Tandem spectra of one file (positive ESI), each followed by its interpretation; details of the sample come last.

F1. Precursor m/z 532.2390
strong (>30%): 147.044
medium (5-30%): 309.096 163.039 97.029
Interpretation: Likely formula C24H34O12 ([M+NH4]+, ion C24H38NO12+). Estimated probability 0.98. RT 5.3 min.
Peaks: 309.096 C15H17O7+; 147.044 C9H7O2+; 97.029 C5H5O2+

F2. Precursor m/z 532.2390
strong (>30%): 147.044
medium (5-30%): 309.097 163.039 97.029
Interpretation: Likely formula C24H34O12 ([M+NH4]+, ion C24H38NO12+). Estimated probability 0.98. RT 5.3 min.
Peaks: 309.097 C15H17O7+; 147.044 C9H7O2+; 97.029 C5H5O2+

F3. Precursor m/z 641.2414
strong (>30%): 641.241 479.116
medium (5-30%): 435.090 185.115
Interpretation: Ion formula C28H42NaO15+; adduct and structure open. Another ion of the same compound would help confirm this. Estimated probability 0.90. RT 5.3 min.
Peaks: 641.241 precursor; 479.116 C20H24NaO12+; 435.090 C18H20NaO11+; 185.115 C8H18NaO3+

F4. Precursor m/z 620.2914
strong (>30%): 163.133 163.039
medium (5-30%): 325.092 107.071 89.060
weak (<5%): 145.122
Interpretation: Likely formula C28H42O14 ([M+NH4]+, ion C28H46NO14+). Estimated probability 0.98. RT 5.4 min.
Peaks: 325.092 C15H17O8+; 163.133 C8H19O3+; 145.122 C8H17O2+; 107.071 C4H11O3+; 89.060 C4H9O2+

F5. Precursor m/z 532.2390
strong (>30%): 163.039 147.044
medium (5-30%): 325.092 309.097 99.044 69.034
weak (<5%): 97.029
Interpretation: Likely formula C24H34O12 ([M+NH4]+, ion C24H38NO12+). Estimated probability 0.96. RT 5.3 min.
Peaks: 325.092 C15H17O8+; 309.097 C15H17O7+; 147.044 C9H7O2+; 99.044 C5H7O2+; 97.029 C5H5O2+; 69.034 C4H5O+

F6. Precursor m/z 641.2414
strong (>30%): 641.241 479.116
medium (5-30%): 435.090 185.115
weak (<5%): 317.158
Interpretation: Ion formula C28H42NaO15+; adduct and structure open. Another ion of the same compound would help confirm this. Estimated probability 0.91. RT 5.4 min.
Peaks: 641.241 precursor; 479.116 C20H24NaO12+; 435.090 C18H20NaO11+; 317.158 C13H26NaO7+; 185.115 C8H18NaO3+

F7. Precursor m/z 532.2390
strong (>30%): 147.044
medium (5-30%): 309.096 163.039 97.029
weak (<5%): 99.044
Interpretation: Likely formula C24H34O12 ([M+NH4]+, ion C24H38NO12+). Estimated probability 0.98. RT 5.3 min.
Peaks: 309.096 C15H17O7+; 147.044 C9H7O2+; 99.044 C5H7O2+; 97.029 C5H5O2+

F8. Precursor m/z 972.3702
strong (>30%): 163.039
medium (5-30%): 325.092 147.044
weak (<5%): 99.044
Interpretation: No annotation. RT 5.4 min.

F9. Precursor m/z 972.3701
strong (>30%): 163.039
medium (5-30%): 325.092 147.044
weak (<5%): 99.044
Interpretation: Not annotated. RT 5.4 min.

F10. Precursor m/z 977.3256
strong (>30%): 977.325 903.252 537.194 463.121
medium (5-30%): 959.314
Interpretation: Not annotated. RT 5.4 min.

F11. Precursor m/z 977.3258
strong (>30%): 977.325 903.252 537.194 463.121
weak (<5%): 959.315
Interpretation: Unassigned. RT 5.3 min.

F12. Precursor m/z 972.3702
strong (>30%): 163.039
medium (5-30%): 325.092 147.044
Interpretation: No annotation. RT 5.4 min.

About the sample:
Organism or sample type: Dicksonia antarctica
Mass spectrometer: Orbitrap Fusion
Study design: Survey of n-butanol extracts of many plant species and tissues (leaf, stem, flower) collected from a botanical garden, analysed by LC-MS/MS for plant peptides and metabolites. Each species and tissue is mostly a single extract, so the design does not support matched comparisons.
Setting: botanical garden, adult live plants
Material: leaf
Study: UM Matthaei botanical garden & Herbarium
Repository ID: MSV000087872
